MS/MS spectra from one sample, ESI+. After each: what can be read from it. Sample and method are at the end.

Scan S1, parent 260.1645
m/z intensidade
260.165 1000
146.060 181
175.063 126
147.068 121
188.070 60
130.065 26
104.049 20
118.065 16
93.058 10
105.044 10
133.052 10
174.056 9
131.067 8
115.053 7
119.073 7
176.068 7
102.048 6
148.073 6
Putatively 2-heptyl-3-hydroxy-4(1H)-Quinolone (C16H21NO2, [M+H]+): CCCCCCCc1[nH]c2ccccc2c(=O)c1O. Class: Organoheterocyclic compounds / Quinolines and derivatives. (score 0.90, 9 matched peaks). It comes off at 928 s.
Assigned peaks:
  104.049 C7H6N+ (loss of C9H16O2)
  118.065 C8H8N+ (loss of C8H14O2)
  130.065 C9H8N+ (loss of C7H14O2)
  146.060 C9H8NO+ (loss of C7H14O)
  147.068 C9H9NO+•
  175.063 C10H9NO2+•
  188.070 C11H10NO2+ (piece *CCc1[nH]c2ccccc2c(=O)c1O)
  260.165 precursor

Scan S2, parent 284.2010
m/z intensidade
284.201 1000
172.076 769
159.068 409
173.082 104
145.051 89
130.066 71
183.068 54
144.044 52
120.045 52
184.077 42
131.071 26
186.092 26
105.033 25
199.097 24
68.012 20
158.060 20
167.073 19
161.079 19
C19H26NO+; most likely C19H25NO as [M+H]+. No structure assigned. Likely class: Quinolines and derivatives. It comes off at 886 s.
Ranked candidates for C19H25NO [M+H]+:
  CCCCCCCCC=Cc1cc(=O)c2ccccc2[nH]1 (in silico) (13%)
  other (87%)
Assigned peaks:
  120.045 C7H6NO+ (loss of C12H20)
  130.066 C9H8N+ (loss of C10H18O)
  144.044 C9H6NO+ (loss of C10H20)
  159.068 C10H9NO+•
  172.076 C11H10NO+ (loss of C8H16)
  284.201 precursor

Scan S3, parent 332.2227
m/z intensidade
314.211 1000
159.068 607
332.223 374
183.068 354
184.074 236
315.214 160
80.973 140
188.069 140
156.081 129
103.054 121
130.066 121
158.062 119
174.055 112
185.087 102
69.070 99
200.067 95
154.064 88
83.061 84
Composition C20H30NO3+; not identified further. It comes off at 888 s.
Assigned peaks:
  69.070 C5H9+
  103.054 C8H7+
  130.066 C9H8N+
  156.081 C11H10N+ (loss of C9H20O3)
  159.068 C10H9NO+•
  174.055 C10H8NO2+ (loss of C10H22O)
  314.211 C20H28NO2+ (loss of H2O)
  332.223 precursor

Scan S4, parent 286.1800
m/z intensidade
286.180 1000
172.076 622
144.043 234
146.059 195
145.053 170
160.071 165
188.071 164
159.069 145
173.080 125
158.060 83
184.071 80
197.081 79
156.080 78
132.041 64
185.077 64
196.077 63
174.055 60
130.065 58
C18H24NO2+; most likely C18H23NO2 as [M+H]+. No structure assigned. It comes off at 928 s.
Ranked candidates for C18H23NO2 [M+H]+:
  CCCCCC=CCc1c(C)c(O)c2ccccc2[n+]1[O-] (31%)
  other (69%)
Assigned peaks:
  130.065 C9H8N+ (loss of C9H16O2)
  145.053 C9H7NO+•
  146.059 C9H8NO+ (loss of C9H16O)
  156.080 C11H10N+ (loss of C7H14O2)
  158.060 C10H8NO+ (loss of C8H16O)
  172.076 C11H10NO+ (loss of C7H14O)
  174.055 C10H8NO2+ (loss of C8H16)
  188.071 C11H10NO2+ (loss of C7H14)
  286.180 precursor

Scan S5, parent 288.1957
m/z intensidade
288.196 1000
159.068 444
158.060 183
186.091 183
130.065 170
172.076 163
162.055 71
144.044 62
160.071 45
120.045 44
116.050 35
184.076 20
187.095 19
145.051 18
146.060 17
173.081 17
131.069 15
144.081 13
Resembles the [M+H]+ spectrum of 2-Nonylquinolin-4(1h)-One (CCCCCCCCCc1cc(=O)c2ccccc2[nH]1, m/z 272.2009); the precursor differs by +O. So [M+H]+ of C18H25NO2. Probably an extra oxygen (hydroxylated or oxidized form); the site is not known. The formula is firmer than the structure. It comes off at 898 s.
Assigned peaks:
  116.050 C8H6N+ (loss of C10H20O2)
  120.045 C7H6NO+ (loss of C11H20O)
  130.065 C9H8N+ (loss of C9H18O2)
  144.044 C9H6NO+ (loss of C9H20O)
  144.081 C10H10N+ (loss of C8H16O2)
  146.060 C9H8NO+ (loss of C9H18O)
  158.060 C10H8NO+ (loss of C8H18O)
  159.068 C10H9NO+•
  162.055 C9H8NO2+ (loss of C9H18)
  172.076 C11H10NO+ (loss of C7H16O)
  186.091 C12H12NO+ (loss of C6H14O)
  288.196 precursor

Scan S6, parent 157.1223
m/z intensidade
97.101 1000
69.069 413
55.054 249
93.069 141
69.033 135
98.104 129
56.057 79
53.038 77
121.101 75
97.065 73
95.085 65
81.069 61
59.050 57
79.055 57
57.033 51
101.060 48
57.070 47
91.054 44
C9H17O2+; most likely C9H16O2 as [M+H]+. No structure assigned. Likely class: Lactones. It comes off at 912 s.
Assigned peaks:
  53.038 C4H5+ (loss of C5H12O2)
  55.054 C4H7+ (loss of C5H10O2)
  57.033 C3H5O+ (loss of C6H12O)
  57.070 C4H9+ (loss of C5H8O2)
  59.050 C3H7O+ (loss of C6H10O)
  69.033 C4H5O+ (loss of C5H12O)
  69.069 C5H9+ (loss of C4H8O2)
  79.055 C6H7+ (loss of C3H10O2)
  91.054 C7H7+ (loss of C2H10O2)
  93.069 C7H9+ (loss of C2H8O2)
  95.085 C7H11+ (loss of C2H6O2)
  97.065 C6H9O+ (loss of C3H8O)
  97.101 C7H13+ (loss of C2H4O2)
  101.060 C5H9O2+ (loss of C4H8)
  121.101 C9H13+ (loss of 2 H2O)

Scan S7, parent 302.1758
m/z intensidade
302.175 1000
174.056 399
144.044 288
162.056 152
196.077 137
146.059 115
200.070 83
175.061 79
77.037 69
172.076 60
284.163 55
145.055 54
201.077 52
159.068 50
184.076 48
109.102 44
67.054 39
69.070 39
Composition C18H24NO3+; not identified further. It comes off at 883 s.
Assigned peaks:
  67.054 C5H7+
  69.070 C5H9+
  109.102 C8H13+ (loss of C10H11NO3)
  144.044 C9H6NO+ (loss of C9H18O2)
  146.059 C9H8NO+ (loss of C9H16O2)
  159.068 C10H9NO+•
  162.056 C9H8NO2+ (loss of C9H16O)
  172.076 C11H10NO+ (loss of C7H14O2)
  174.056 C10H8NO2+ (loss of C8H16O)
  184.076 C12H10NO+ (loss of C6H14O2)
  200.070 C12H10NO2+ (loss of C6H14O)
  302.175 precursor

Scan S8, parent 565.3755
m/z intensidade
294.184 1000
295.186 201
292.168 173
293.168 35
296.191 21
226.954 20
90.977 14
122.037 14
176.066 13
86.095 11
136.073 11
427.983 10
Composition C36H50N2NaO2+; not identified further. It comes off at 900 s.
Assigned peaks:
  292.168 C18H23NNaO+
  294.184 C18H25NNaO+

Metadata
Organism or sample type: Pseudomonas aeruginosa
Acquired on: timsTOF Pro
Study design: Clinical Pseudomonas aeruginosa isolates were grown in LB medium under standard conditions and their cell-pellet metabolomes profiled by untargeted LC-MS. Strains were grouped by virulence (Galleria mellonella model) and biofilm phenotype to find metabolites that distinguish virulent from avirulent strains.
This injection: medium: LB medium; strain: isolate F2030; time: grown to OD600 about 2; extract: methanol; material: bacterial cell pellet; method: reversed-phase C18 LC-MS, ESI positive, timsTOF Pro
Study: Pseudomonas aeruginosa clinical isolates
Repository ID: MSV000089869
